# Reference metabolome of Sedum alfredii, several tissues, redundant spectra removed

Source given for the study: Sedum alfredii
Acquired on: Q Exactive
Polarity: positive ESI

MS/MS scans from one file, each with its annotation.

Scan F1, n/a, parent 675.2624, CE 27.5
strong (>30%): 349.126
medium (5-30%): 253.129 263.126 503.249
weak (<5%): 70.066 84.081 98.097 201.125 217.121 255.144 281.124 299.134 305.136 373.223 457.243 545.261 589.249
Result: No annotation.

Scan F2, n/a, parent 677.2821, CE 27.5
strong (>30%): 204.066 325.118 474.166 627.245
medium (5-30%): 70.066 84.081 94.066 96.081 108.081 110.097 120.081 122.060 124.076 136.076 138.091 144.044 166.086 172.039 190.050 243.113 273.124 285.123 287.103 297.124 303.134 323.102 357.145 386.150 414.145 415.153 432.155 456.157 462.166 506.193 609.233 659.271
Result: Likely formula C35H40N4O10 ([M+H]+, ion C35H41N4O10+). Class: Tetrapyrroles and derivatives.
Fragment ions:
- m/z 70.066 C4H8N+
- m/z 84.081 C5H10N+
- m/z 94.066 C6H8N+
- m/z 96.081 C6H10N+
- m/z 108.081 C7H10N+
- m/z 110.097 C7H12N+
- m/z 120.081 C8H10N+
- m/z 122.060 C7H8NO+
- m/z 124.076 C7H10NO+
- m/z 136.076 C8H10NO+
- m/z 138.091 C8H12NO+
- m/z 144.044 C9H6NO+
- m/z 166.086 C9H12NO2+
- m/z 172.039 C10H6NO2+
- m/z 190.050 C10H8NO3+
- m/z 204.066 C11H10NO3+
- m/z 243.113 C14H15N2O2+
- m/z 273.124 C15H17N2O3+
- m/z 285.123 C16H17N2O3+
- m/z 297.124 C17H17N2O3+
- m/z 303.134 C16H19N2O4+
- m/z 325.118 C18H17N2O4+
- m/z 357.145 C19H21N2O5+
- m/z 386.150 C23H20N3O3+
- m/z 414.145 C21H22N2O7+•
- m/z 415.153 C24H21N3O4+•
- m/z 432.155 C21H24N2O8+•
- m/z 456.157 C26H22N3O5+
- m/z 462.166 C22H26N2O9+•
- m/z 474.166 C26H24N3O6+
- m/z 506.193 C27H28N3O7+ (C8H13NO3 lost)
- m/z 627.245 C34H35N4O8+ (CH6O2 lost)

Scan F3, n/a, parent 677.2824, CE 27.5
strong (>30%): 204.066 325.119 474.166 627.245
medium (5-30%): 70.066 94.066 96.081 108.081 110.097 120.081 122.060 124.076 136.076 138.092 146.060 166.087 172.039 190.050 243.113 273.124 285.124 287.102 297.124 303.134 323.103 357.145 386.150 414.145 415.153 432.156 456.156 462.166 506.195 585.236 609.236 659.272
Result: Likely formula C35H40N4O10 ([M+H]+, ion C35H41N4O10+). Class: Tetrapyrroles and derivatives.
Fragment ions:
- m/z 70.066 C4H8N+
- m/z 94.066 C6H8N+
- m/z 96.081 C6H10N+
- m/z 108.081 C7H10N+
- m/z 110.097 C7H12N+
- m/z 120.081 C8H10N+
- m/z 122.060 C7H8NO+
- m/z 124.076 C7H10NO+
- m/z 136.076 C8H10NO+
- m/z 138.092 C8H12NO+
- m/z 146.060 C9H8NO+
- m/z 166.087 C9H12NO2+
- m/z 172.039 C10H6NO2+
- m/z 190.050 C10H8NO3+
- m/z 204.066 C11H10NO3+
- m/z 243.113 C14H15N2O2+
- m/z 273.124 C15H17N2O3+
- m/z 285.124 C16H17N2O3+
- m/z 297.124 C17H17N2O3+
- m/z 303.134 C16H19N2O4+
- m/z 323.103 C18H15N2O4+
- m/z 325.119 C18H17N2O4+
- m/z 357.145 C19H21N2O5+
- m/z 386.150 C23H20N3O3+
- m/z 414.145 C24H20N3O4+
- m/z 415.153 C24H21N3O4+•
- m/z 432.156 C24H22N3O5+
- m/z 456.156 C26H22N3O5+
- m/z 462.166 C22H26N2O9+•
- m/z 474.166 C26H24N3O6+
- m/z 506.195 C27H28N3O7+ (C8H13NO3 lost)
- m/z 585.236 C32H33N4O7+ (C3H8O3 lost)
- m/z 609.236 C34H33N4O7+ (CH8O3 lost)
- m/z 627.245 C34H35N4O8+ (CH6O2 lost)
- m/z 659.272 C35H39N4O9+ (H2O lost)

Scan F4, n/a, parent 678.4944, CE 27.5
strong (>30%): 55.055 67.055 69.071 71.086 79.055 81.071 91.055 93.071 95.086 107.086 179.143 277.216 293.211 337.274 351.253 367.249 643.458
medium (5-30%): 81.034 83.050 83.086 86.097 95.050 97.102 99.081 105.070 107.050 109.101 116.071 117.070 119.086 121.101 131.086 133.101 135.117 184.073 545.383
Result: Likely formula C39H64O8 ([M+NH4]+, ion C39H68NO8+). Class: Fatty Acyls.
Fragment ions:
- m/z 55.055 C4H7+
- m/z 67.055 C5H7+
- m/z 69.071 C5H9+
- m/z 71.086 C5H11+
- m/z 79.055 C6H7+
- m/z 81.034 C5H5O+
- m/z 81.071 C6H9+
- m/z 83.050 C5H7O+
- m/z 83.086 C6H11+
- m/z 91.055 C7H7+
- m/z 93.071 C7H9+
- m/z 95.050 C6H7O+
- m/z 95.086 C7H11+
- m/z 97.102 C7H13+
- m/z 99.081 C6H11O+
- m/z 105.070 C8H9+
- m/z 107.050 C7H7O+
- m/z 107.086 C8H11+
- m/z 109.101 C8H13+
- m/z 117.070 C9H9+
- m/z 119.086 C9H11+
- m/z 121.101 C9H13+
- m/z 131.086 C10H11+
- m/z 133.101 C10H13+
- m/z 135.117 C10H15+
- m/z 179.143 C12H19O+
- m/z 184.073 C9H12O4+•
- m/z 277.216 C18H29O2+
- m/z 293.211 C18H29O3+
- m/z 337.274 C21H37O3+
- m/z 351.253 C21H35O4+
- m/z 367.249 C21H35O5+
- m/z 643.458 C39H63O7+ (H2O + NH3 lost)

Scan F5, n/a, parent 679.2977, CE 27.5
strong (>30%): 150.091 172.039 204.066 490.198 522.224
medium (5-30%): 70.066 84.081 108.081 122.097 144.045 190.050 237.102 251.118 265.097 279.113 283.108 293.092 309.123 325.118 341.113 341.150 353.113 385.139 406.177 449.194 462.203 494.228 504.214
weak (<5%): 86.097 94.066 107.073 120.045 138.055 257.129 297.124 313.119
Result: Likely formula C35H42N4O10 ([M+H]+, ion C35H43N4O10+). Class: Tetrapyrroles and derivatives.
Structure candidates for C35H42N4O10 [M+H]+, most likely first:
- Hv-NCC-1, COC(=O)C1C(=O)c2c([nH]c(Cc3[nH]c(C=O)c(C)c3CCO)c2C)C1c1[nH]c(CC2NC(=O)C(C(O)CO)=C2C)c(C)c1CCC(=O)O: 0.19
- other: 0.81
Fragment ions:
- m/z 70.066 C4H8N+
- m/z 84.081 C5H10N+
- m/z 86.097 C5H12N+
- m/z 94.066 C6H8N+
- m/z 108.081 C7H10N+
- m/z 120.045 C7H6NO+
- m/z 122.097 C8H12N+
- m/z 138.055 C7H8NO2+
- m/z 144.045 C9H6NO+
- m/z 150.091 C9H12NO+
- m/z 172.039 C10H6NO2+
- m/z 190.050 C10H8NO3+
- m/z 204.066 C11H10NO3+
- m/z 237.102 C15H13N2O+
- m/z 251.118 C16H15N2O+
- m/z 257.129 C15H17N2O2+
- m/z 265.097 C16H13N2O2+
- m/z 283.108 C16H15N2O3+
- m/z 297.124 C17H17N2O3+
- m/z 313.119 C17H17N2O4+
- m/z 406.177 C23H24N3O4+
- m/z 449.194 C22H29N2O8+
- m/z 462.203 C26H28N3O5+
- m/z 490.198 C27H28N3O6+ (C8H15NO4 lost)
- m/z 504.214 C28H30N3O6+ (C7H13NO4 lost)
- m/z 522.224 C28H32N3O7+ (C7H11NO3 lost)

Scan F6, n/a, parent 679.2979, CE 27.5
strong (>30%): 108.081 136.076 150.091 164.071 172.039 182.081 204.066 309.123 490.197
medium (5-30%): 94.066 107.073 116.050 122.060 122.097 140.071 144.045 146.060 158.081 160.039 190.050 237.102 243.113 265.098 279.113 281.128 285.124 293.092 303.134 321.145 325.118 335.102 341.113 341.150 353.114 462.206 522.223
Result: Likely formula C35H42N4O10 ([M+H]+, ion C35H43N4O10+). Class: Tetrapyrroles and derivatives.
Fragment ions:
- m/z 94.066 C6H8N+
- m/z 108.081 C7H10N+
- m/z 116.050 C8H6N+
- m/z 122.060 C7H8NO+
- m/z 122.097 C8H12N+
- m/z 136.076 C8H10NO+
- m/z 140.071 C7H10NO2+
- m/z 144.045 C9H6NO+
- m/z 146.060 C9H8NO+
- m/z 150.091 C9H12NO+
- m/z 158.081 C7H12NO3+
- m/z 160.039 C9H6NO2+
- m/z 164.071 C9H10NO2+
- m/z 172.039 C10H6NO2+
- m/z 182.081 C9H12NO3+
- m/z 190.050 C10H8NO3+
- m/z 204.066 C11H10NO3+
- m/z 237.102 C15H13N2O+
- m/z 243.113 C14H15N2O2+
- m/z 265.098 C16H13N2O2+
- m/z 279.113 C17H15N2O2+
- m/z 285.124 C16H17N2O3+
- m/z 293.092 C17H13N2O3+
- m/z 303.134 C16H19N2O4+
- m/z 321.145 C16H21N2O5+
- m/z 341.150 C19H21N2O4+
- m/z 353.114 C19H17N2O5+
- m/z 490.197 C27H28N3O6+ (C8H15NO4 lost)
- m/z 522.223 C28H32N3O7+ (C7H11NO3 lost)

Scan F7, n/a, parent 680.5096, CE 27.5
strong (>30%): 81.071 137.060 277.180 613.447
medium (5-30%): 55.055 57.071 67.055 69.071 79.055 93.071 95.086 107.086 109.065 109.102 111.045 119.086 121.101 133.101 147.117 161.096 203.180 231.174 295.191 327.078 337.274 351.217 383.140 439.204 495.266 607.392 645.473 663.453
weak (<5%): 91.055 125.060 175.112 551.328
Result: Likely formula C39H66O8 ([M+NH4]+, ion C39H70NO8+).
Fragment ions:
- m/z 55.055 C4H7+
- m/z 57.071 C4H9+
- m/z 67.055 C5H7+
- m/z 69.071 C5H9+
- m/z 79.055 C6H7+
- m/z 81.071 C6H9+
- m/z 91.055 C7H7+
- m/z 93.071 C7H9+
- m/z 95.086 C7H11+
- m/z 107.086 C8H11+
- m/z 109.065 C7H9O+
- m/z 109.102 C8H13+
- m/z 111.045 C6H7O2+
- m/z 119.086 C9H11+
- m/z 121.101 C9H13+
- m/z 125.060 C7H9O2+
- m/z 133.101 C10H13+
- m/z 137.060 C8H9O2+
- m/z 147.117 C11H15+
- m/z 161.096 C11H13O+
- m/z 175.112 C12H15O+
- m/z 203.180 C15H23+
- m/z 231.174 C16H23O+
- m/z 277.180 C17H25O3+
- m/z 295.191 C17H27O4+
- m/z 337.274 C21H37O3+
- m/z 351.217 C20H31O5+
- m/z 613.447 C38H61O6+ (CH9NO2 lost)
- m/z 645.473 C39H65O7+ (H2O + NH3 lost)

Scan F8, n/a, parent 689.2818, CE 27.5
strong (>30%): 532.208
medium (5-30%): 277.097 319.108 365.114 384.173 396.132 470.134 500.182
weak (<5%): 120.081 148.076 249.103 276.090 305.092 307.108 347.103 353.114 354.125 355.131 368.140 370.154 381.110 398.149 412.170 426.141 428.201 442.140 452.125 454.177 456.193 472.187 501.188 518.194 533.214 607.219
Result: No annotation.

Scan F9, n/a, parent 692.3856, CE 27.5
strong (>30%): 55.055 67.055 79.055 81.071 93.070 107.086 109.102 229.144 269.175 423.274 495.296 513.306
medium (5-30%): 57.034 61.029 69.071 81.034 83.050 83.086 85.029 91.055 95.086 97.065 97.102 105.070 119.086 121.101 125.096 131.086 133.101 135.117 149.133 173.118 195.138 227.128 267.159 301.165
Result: Likely formula C33H54O14 ([M+NH4]+, ion C33H58NO14+).
Fragment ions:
- m/z 55.055 C4H7+
- m/z 57.034 C3H5O+
- m/z 61.029 C2H5O2+
- m/z 67.055 C5H7+
- m/z 69.071 C5H9+
- m/z 79.055 C6H7+
- m/z 81.034 C5H5O+
- m/z 81.071 C6H9+
- m/z 83.050 C5H7O+
- m/z 83.086 C6H11+
- m/z 85.029 C4H5O2+
- m/z 91.055 C7H7+
- m/z 93.070 C7H9+
- m/z 95.086 C7H11+
- m/z 97.065 C6H9O+
- m/z 97.102 C7H13+
- m/z 105.070 C8H9+
- m/z 107.086 C8H11+
- m/z 109.102 C8H13+
- m/z 119.086 C9H11+
- m/z 121.101 C9H13+
- m/z 125.096 C8H13O+
- m/z 131.086 C10H11+
- m/z 133.101 C10H13+
- m/z 135.117 C10H15+
- m/z 149.133 C11H17+
- m/z 173.118 C9H17O3+
- m/z 195.138 C12H19O2+
- m/z 227.128 C12H19O4+
- m/z 229.144 C12H21O4+
- m/z 269.175 C15H25O4+
- m/z 301.165 C15H25O6+
- m/z 423.274 C24H39O6+
- m/z 495.296 C27H43O8+ (C6H15NO6 lost)
- m/z 513.306 C27H45O9+ (C6H13NO5 lost)

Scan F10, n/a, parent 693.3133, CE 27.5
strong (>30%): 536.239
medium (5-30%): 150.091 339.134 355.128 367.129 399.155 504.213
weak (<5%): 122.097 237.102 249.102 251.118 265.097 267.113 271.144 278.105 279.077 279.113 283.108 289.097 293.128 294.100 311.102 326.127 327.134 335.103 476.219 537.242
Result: No confident match or formula.

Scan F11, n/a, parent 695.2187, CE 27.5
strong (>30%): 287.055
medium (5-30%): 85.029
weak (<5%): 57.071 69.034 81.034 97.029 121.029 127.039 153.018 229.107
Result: The ion is C32H39O17+.
Fragment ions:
- m/z 57.071 C4H9+
- m/z 85.029 C4H5O2+
- m/z 287.055 C15H11O6+

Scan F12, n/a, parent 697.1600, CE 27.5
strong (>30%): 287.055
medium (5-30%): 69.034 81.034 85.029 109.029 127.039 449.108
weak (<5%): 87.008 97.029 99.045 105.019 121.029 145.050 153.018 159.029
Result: Likely formula C30H32O19 ([M+H]+, ion C30H33O19+). Class: Flavonoids.
Structure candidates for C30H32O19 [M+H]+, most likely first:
- O=C(O)CC(=O)OCC1OC(OCC2OC(Oc3c(-c4ccc(O)cc4)oc4cc(O)cc(O)c4c3=O)C(O)C(O)C2O)C(O)C(O)C1O (in silico): 0.09
- O=C(O)CC(=O)OCC1OC(Oc2c(-c3ccc(OC4OC(CO)C(O)C(O)C4O)cc3)oc3cc(O)cc(O)c3c2=O)C(O)C(O)C1O (in silico): 0.04
- Kaempferol 3-(6''-malonylglucoside)-7-glucoside, O=C(O)CC(=O)OCC1OC(Oc2c(-c3ccc(O)cc3)oc3cc(OC4OC(CO)C(O)C(O)C4O)cc(O)c3c2=O)C(O)C(O)C1O: 0.04
- other: 0.83
Fragment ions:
- m/z 69.034 C4H5O+
- m/z 81.034 C5H5O+
- m/z 85.029 C4H5O2+
- m/z 97.029 C5H5O2+
- m/z 109.029 C6H5O2+
- m/z 127.039 C6H7O3+
- m/z 287.055 C15H11O6+
- m/z 449.108 C21H21O11+

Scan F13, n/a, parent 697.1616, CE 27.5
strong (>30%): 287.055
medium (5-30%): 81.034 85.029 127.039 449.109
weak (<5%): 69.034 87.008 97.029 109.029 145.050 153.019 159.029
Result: Likely formula C30H32O19 ([M+H]+, ion C30H33O19+).
Structure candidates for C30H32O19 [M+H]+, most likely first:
- O=C(O)CC(=O)OCC1OC(OCC2OC(Oc3c(-c4ccc(O)cc4)oc4cc(O)cc(O)c4c3=O)C(O)C(O)C2O)C(O)C(O)C1O (in silico): 0.09
- O=C(O)CC(=O)OCC1OC(Oc2c(-c3ccc(OC4OC(CO)C(O)C(O)C4O)cc3)oc3cc(O)cc(O)c3c2=O)C(O)C(O)C1O (in silico): 0.04
- Kaempferol 3-(6''-malonylglucoside)-7-glucoside, O=C(O)CC(=O)OCC1OC(Oc2c(-c3ccc(O)cc3)oc3cc(OC4OC(CO)C(O)C(O)C4O)cc(O)c3c2=O)C(O)C(O)C1O: 0.04
- other: 0.83
Fragment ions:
- m/z 69.034 C4H5O+
- m/z 81.034 C5H5O+
- m/z 85.029 C4H5O2+
- m/z 109.029 C6H5O2+
- m/z 127.039 C6H7O3+
- m/z 287.055 C15H11O6+
- m/z 449.109 C21H21O11+

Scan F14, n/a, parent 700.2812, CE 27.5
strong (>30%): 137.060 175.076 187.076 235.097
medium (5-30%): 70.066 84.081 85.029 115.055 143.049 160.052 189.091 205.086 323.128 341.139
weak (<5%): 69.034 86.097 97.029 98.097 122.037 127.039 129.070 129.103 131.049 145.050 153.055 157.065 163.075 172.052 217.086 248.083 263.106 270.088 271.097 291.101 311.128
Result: The ion is C32H46NO16+.
Fragment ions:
- m/z 85.029 C4H5O2+
- m/z 115.055 C9H7+
- m/z 129.070 C10H9+
- m/z 137.060 C8H9O2+
- m/z 143.049 C10H7O+
- m/z 157.065 C11H9O+
- m/z 160.052 C10H8O2+•
- m/z 175.076 C11H11O2+
- m/z 187.076 C12H11O2+
- m/z 189.091 C12H13O2+
- m/z 205.086 C12H13O3+
- m/z 217.086 C13H13O3+
- m/z 235.097 C13H15O4+
- m/z 323.128 C20H19O4+
- m/z 341.139 C20H21O5+

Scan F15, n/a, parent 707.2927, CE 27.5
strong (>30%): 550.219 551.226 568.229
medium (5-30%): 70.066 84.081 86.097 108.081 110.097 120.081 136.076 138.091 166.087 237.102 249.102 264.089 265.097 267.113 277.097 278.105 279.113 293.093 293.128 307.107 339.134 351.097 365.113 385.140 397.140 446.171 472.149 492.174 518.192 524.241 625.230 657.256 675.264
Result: Likely formula C36H42N4O11 ([M+H]+, ion C36H43N4O11+). Class: Tetrapyrroles and derivatives.
Fragment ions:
- m/z 70.066 C4H8N+
- m/z 84.081 C5H10N+
- m/z 86.097 C5H12N+
- m/z 108.081 C7H10N+
- m/z 110.097 C7H12N+
- m/z 120.081 C8H10N+
- m/z 136.076 C8H10NO+
- m/z 138.091 C8H12NO+
- m/z 166.087 C9H12NO2+
- m/z 237.102 C15H13N2O+
- m/z 249.102 C16H13N2O+
- m/z 265.097 C16H13N2O2+
- m/z 267.113 C16H15N2O2+
- m/z 277.097 C17H13N2O2+
- m/z 293.093 C17H13N2O3+
- m/z 339.134 C19H19N2O4+
- m/z 365.113 C20H17N2O5+
- m/z 385.140 C20H21N2O6+
- m/z 397.140 C21H21N2O6+
- m/z 446.171 C25H24N3O5+
- m/z 472.149 C23H24N2O9+•
- m/z 524.241 C28H34N3O7+ (C8H9NO4 lost)
- m/z 550.219 C29H32N3O8+ (C7H11NO3 lost)
- m/z 551.226 C26H35N2O11+ (C10H8N2 lost)
- m/z 568.229 C29H34N3O9+ (C7H9NO2 lost)
- m/z 625.230 C34H33N4O8+ (C2H10O3 lost)
- m/z 657.256 C35H37N4O9+ (CH6O2 lost)

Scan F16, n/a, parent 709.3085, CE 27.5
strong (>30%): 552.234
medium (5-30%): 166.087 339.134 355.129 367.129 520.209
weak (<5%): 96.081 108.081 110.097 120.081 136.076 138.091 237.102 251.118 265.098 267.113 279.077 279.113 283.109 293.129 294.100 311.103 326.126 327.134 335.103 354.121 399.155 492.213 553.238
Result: No confident match or formula.

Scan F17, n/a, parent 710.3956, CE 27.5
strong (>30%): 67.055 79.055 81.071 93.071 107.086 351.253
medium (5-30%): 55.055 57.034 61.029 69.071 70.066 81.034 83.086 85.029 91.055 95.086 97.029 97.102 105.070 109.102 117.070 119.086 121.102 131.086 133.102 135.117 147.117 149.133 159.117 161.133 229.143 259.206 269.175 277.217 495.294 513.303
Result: Likely formula C33H56O15 ([M+NH4]+, ion C33H60NO15+).
Fragment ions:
- m/z 55.055 C4H7+
- m/z 57.034 C3H5O+
- m/z 61.029 C2H5O2+
- m/z 67.055 C5H7+
- m/z 69.071 C5H9+
- m/z 79.055 C6H7+
- m/z 81.034 C5H5O+
- m/z 81.071 C6H9+
- m/z 83.086 C6H11+
- m/z 85.029 C4H5O2+
- m/z 91.055 C7H7+
- m/z 93.071 C7H9+
- m/z 95.086 C7H11+
- m/z 97.029 C5H5O2+
- m/z 97.102 C7H13+
- m/z 105.070 C8H9+
- m/z 107.086 C8H11+
- m/z 109.102 C8H13+
- m/z 117.070 C9H9+
- m/z 119.086 C9H11+
- m/z 121.102 C9H13+
- m/z 131.086 C10H11+
- m/z 133.102 C10H13+
- m/z 135.117 C10H15+
- m/z 147.117 C11H15+
- m/z 149.133 C11H17+
- m/z 159.117 C12H15+
- m/z 161.133 C12H17+
- m/z 259.206 C18H27O+
- m/z 269.175 C15H25O4+
- m/z 277.217 C18H29O2+
- m/z 351.253 C21H35O4+

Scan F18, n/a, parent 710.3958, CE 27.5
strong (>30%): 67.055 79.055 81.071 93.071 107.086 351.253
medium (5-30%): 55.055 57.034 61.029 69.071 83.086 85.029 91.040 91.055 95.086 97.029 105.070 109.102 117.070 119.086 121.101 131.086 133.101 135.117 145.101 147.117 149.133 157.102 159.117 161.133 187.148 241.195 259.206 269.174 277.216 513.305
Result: Likely formula C33H56O15 ([M+NH4]+, ion C33H60NO15+).
Fragment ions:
- m/z 55.055 C4H7+
- m/z 57.034 C3H5O+
- m/z 61.029 C2H5O2+
- m/z 67.055 C5H7+
- m/z 69.071 C5H9+
- m/z 79.055 C6H7+
- m/z 81.071 C6H9+
- m/z 83.086 C6H11+
- m/z 85.029 C4H5O2+
- m/z 91.040 C3H7O3+
- m/z 91.055 C7H7+
- m/z 93.071 C7H9+
- m/z 95.086 C7H11+
- m/z 97.029 C5H5O2+
- m/z 105.070 C8H9+
- m/z 107.086 C8H11+
- m/z 109.102 C8H13+
- m/z 117.070 C9H9+
- m/z 119.086 C9H11+
- m/z 121.101 C9H13+
- m/z 131.086 C10H11+
- m/z 133.101 C10H13+
- m/z 135.117 C10H15+
- m/z 145.101 C11H13+
- m/z 147.117 C11H15+
- m/z 149.133 C11H17+
- m/z 157.102 C12H13+
- m/z 159.117 C12H15+
- m/z 161.133 C12H17+
- m/z 187.148 C14H19+
- m/z 241.195 C18H25+
- m/z 259.206 C18H27O+
- m/z 277.216 C18H29O2+
- m/z 351.253 C21H35O4+
